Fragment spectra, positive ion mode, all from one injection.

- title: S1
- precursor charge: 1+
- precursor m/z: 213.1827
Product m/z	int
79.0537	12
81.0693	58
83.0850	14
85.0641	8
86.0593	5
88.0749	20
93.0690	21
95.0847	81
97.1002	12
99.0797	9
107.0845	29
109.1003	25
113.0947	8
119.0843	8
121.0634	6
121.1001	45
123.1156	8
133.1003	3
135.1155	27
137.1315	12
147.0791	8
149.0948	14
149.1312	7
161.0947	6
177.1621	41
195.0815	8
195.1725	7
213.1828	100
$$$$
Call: Ion formula C13H25O2+; adduct and structure open. Observed at 261 s.
Annotated peaks: m/z 213.1828 C13H25O2+ precursor | m/z 195.1725 C13H23O+ | m/z 177.1621 C13H21+ | m/z 149.1312 C11H17+ | m/z 137.1315 C10H17+ | m/z 135.1155 C10H15+ | m/z 123.1156 C9H15+ | m/z 113.0947 C7H13O+ | m/z 109.1003 C8H13+ | m/z 107.0845 C8H11+ | m/z 99.0797 C6H11O+ | m/z 97.1002 C7H13+ | m/z 95.0847 C7H11+ | m/z 93.0690 C7H9+ | m/z 85.0641 C5H9O+ | m/z 83.0850 C6H11+ | m/z 81.0693 C6H9+ | m/z 79.0537 C6H7+

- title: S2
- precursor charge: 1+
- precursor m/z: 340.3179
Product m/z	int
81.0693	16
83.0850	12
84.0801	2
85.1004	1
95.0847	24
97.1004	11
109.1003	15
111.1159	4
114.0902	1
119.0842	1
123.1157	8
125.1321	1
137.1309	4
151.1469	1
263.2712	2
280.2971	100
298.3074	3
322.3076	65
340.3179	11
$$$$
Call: C21H42NO2+; most likely C21H41NO2 as [M+H]+. No structure assigned. Observed at 381 s.
Annotated peaks: m/z 340.3179 C21H42NO2+ precursor | m/z 322.3076 C21H40NO+ | m/z 280.2971 C19H38N+ | m/z 123.1157 C9H15+ | m/z 111.1159 C8H15+ | m/z 109.1003 C8H13+ | m/z 97.1004 C7H13+ | m/z 95.0847 C7H11+ | m/z 83.0850 C6H11+ | m/z 81.0693 C6H9+
Structure candidates for C21H41NO2 [M+H]+, most likely first: N-[(E,2S,3R)-3-hydroxynonadec-5-en-2-yl]acetamide, CCCCCCCCCCCCCC=CCC(O)C(C)NC(C)=O 0.18 | something else 0.82

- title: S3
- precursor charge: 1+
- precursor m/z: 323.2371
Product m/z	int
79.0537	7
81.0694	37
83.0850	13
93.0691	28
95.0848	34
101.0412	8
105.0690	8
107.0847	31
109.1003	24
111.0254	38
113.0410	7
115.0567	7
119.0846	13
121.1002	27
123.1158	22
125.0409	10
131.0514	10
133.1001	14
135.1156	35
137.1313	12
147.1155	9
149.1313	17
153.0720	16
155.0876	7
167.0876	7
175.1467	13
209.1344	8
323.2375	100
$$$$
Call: Formula only (level 4): C20H34OS, [M+H]+. Observed at 352 s.
Annotated peaks: m/z 323.2375 C20H35OS+ precursor | m/z 209.1344 C13H21S+ | m/z 175.1467 C13H19+ | m/z 167.0876 C10H15S+ | m/z 155.0876 C9H15S+ | m/z 153.0720 C9H13S+ | m/z 149.1313 C11H17+ | m/z 147.1155 C11H15+ | m/z 137.1313 C10H17+ | m/z 135.1156 C10H15+ | m/z 133.1001 C10H13+ | m/z 131.0514 C6H11OS+ | m/z 125.0409 C7H9S+ | m/z 123.1158 C9H15+ | m/z 121.1002 C9H13+ | m/z 119.0846 C9H11+ | m/z 115.0567 C6H11S+ | m/z 113.0410 C6H9S+ | m/z 111.0254 C6H7S+ | m/z 109.1003 C8H13+ | m/z 107.0847 C8H11+ | m/z 105.0690 C8H9+ | m/z 101.0412 C5H9S+ | m/z 95.0848 C7H11+ | m/z 93.0691 C7H9+ | m/z 83.0850 C6H11+ | m/z 81.0694 C6H9+ | m/z 79.0537 C6H7+

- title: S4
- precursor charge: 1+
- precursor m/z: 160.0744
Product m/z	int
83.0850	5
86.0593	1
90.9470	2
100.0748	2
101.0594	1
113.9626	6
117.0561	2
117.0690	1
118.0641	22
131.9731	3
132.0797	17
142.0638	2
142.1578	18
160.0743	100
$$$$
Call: C10H10NO+; most likely C10H9NO as [M+H]+. No structure assigned. Observed at 154 s.
Annotated peaks: m/z 160.0743 C10H10NO+ precursor | m/z 142.0638 C10H8N+ | m/z 132.0797 C9H10N+ | m/z 118.0641 C8H8N+
Structure candidates for C10H9NO [M+H]+, most likely first: Indole-3-acetaldehyde, O=CCc1c[nH]c2ccccc12 0.19 | something else 0.81

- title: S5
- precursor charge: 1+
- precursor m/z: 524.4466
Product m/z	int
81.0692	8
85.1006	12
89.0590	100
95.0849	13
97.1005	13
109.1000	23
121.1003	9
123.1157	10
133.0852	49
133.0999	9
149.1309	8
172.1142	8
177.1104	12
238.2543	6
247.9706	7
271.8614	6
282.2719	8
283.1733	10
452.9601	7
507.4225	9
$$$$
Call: C28H62NO7+; most likely C28H58O7 as [M+NH4]+. No structure assigned. Observed at 420 s.
Annotated peaks: m/z 507.4225 C28H59O7+ | m/z 283.1733 C12H27O7+ | m/z 149.1309 C11H17+ | m/z 133.0999 C10H13+ | m/z 123.1157 C9H15+ | m/z 121.1003 C9H13+ | m/z 109.1000 C8H13+ | m/z 97.1005 C7H13+ | m/z 95.0849 C7H11+ | m/z 85.1006 C6H13+ | m/z 81.0692 C6H9+
Structure candidates for C28H58O7 [M+NH4]+, most likely first: CCCCCCCCCCCCCCCCOCCOCCOCCOCCOCCOCCO 0.26 | something else 0.74

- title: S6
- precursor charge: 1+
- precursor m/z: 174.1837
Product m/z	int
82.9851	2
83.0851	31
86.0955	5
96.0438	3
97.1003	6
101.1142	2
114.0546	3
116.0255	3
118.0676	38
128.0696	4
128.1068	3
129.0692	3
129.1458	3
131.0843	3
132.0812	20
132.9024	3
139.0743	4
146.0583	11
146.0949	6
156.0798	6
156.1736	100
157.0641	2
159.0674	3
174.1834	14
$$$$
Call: C10H24NO+; most likely C10H23NO as [M+H]+. No structure assigned. Observed at 176 s.
Annotated peaks: m/z 174.1834 C10H24NO+ precursor | m/z 156.1736 C10H22N+ | m/z 97.1003 C7H13+ | m/z 86.0955 C5H12N+ | m/z 83.0851 C6H11+

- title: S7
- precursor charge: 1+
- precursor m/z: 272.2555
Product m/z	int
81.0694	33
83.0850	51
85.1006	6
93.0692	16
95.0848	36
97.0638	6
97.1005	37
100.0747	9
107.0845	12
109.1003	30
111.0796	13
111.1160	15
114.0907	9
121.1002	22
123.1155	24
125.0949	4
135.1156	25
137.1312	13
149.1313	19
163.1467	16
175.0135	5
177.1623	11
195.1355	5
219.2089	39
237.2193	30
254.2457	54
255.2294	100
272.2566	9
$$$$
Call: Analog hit: Heptadecanoyl Ethanolamide | CCCCCCCCCCCCCCCCC(=O)NCCO | [M+H]+ | delta -42.0470 | -C3H6. (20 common, 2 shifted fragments) Formula C16H33NO2, [M+H]+. The link is tentative. Observed at 323 s.
Annotated peaks: m/z 272.2566 C16H34NO2+ precursor | m/z 255.2294 C16H31O2+ | m/z 254.2457 C16H32NO+ | m/z 237.2193 C16H29O+ | m/z 219.2089 C16H27+ | m/z 177.1623 C13H21+ | m/z 149.1313 C11H17+ | m/z 137.1312 C10H17+ | m/z 135.1156 C10H15+ | m/z 123.1155 C9H15+ | m/z 121.1002 C9H13+ | m/z 111.1160 C8H15+ | m/z 109.1003 C8H13+ | m/z 107.0845 C8H11+ | m/z 97.1005 C7H13+ | m/z 95.0848 C7H11+ | m/z 93.0692 C7H9+ | m/z 85.1006 C6H13+ | m/z 83.0850 C6H11+ | m/z 81.0694 C6H9+

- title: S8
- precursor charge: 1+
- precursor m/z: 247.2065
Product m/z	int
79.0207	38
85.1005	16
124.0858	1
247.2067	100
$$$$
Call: Ion formula C14H31OS+; adduct and structure open. Observed at 330 s.
Annotated peaks: m/z 247.2067 C14H31OS+ precursor | m/z 85.1005 C6H13+ | m/z 79.0207 C2H7OS+

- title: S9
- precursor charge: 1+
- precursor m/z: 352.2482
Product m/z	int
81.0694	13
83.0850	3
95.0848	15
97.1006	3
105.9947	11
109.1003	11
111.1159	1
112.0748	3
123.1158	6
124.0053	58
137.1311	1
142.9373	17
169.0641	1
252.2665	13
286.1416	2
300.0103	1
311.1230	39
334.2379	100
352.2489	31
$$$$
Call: C17H38NO4S+; most likely C17H37NO4S as [M+H]+. No structure assigned. Class: Organic sulfonic acids and derivatives. Observed at 276 s.
Annotated peaks: m/z 352.2489 C17H38NO4S+ precursor | m/z 334.2379 C17H36NO3S+ | m/z 252.2665 C17H34N+ | m/z 124.0053 C2H6NO3S+ | m/z 123.1158 C9H15+ | m/z 109.1003 C8H13+ | m/z 105.9947 C2H4NO2S+ | m/z 95.0848 C7H11+ | m/z 81.0694 C6H9+
Structure candidates for C17H37NO4S [M+H]+, most likely first: Capnine, CC(C)CCCCCCCCCCCC(O)C(N)CS(=O)(=O)O 0.30 | CCCCCCCCCCCCCCC(O)C(N)CS(=O)(=O)O (in silico) 0.08 | something else 0.62

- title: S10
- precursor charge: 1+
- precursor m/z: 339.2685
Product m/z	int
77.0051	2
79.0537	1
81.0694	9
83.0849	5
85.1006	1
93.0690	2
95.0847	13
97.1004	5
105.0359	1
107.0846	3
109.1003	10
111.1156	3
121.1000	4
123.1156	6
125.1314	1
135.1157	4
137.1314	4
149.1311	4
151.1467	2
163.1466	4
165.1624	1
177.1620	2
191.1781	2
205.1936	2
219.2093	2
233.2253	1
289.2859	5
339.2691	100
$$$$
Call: Level 4: C21H39OS+. Observed at 391 s.
Annotated peaks: m/z 339.2691 C21H39OS+ precursor | m/z 289.2859 C21H37+ | m/z 233.2253 C17H29+ | m/z 219.2093 C16H27+ | m/z 205.1936 C15H25+ | m/z 191.1781 C14H23+ | m/z 177.1620 C13H21+ | m/z 165.1624 C12H21+ | m/z 163.1466 C12H19+ | m/z 151.1467 C11H19+ | m/z 149.1311 C11H17+ | m/z 137.1314 C10H17+ | m/z 135.1157 C10H15+ | m/z 125.1314 C9H17+ | m/z 123.1156 C9H15+ | m/z 121.1000 C9H13+ | m/z 111.1156 C8H15+ | m/z 109.1003 C8H13+ | m/z 107.0846 C8H11+ | m/z 105.0359 C4H9OS+ | m/z 97.1004 C7H13+ | m/z 95.0847 C7H11+ | m/z 93.0690 C7H9+ | m/z 85.1006 C6H13+ | m/z 83.0849 C6H11+ | m/z 81.0694 C6H9+ | m/z 79.0537 C6H7+ | m/z 77.0051 C2H5OS+

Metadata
Species: Homo sapiens
Acquired on: Q Exactive
Preparation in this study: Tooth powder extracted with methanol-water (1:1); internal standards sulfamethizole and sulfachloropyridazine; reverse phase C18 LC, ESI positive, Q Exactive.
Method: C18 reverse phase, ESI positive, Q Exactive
Clinical group: no disease reported
Extract: methanol-water (1:1)
Material: tooth powder
Dataset: phase2 1000 teeth
Accession: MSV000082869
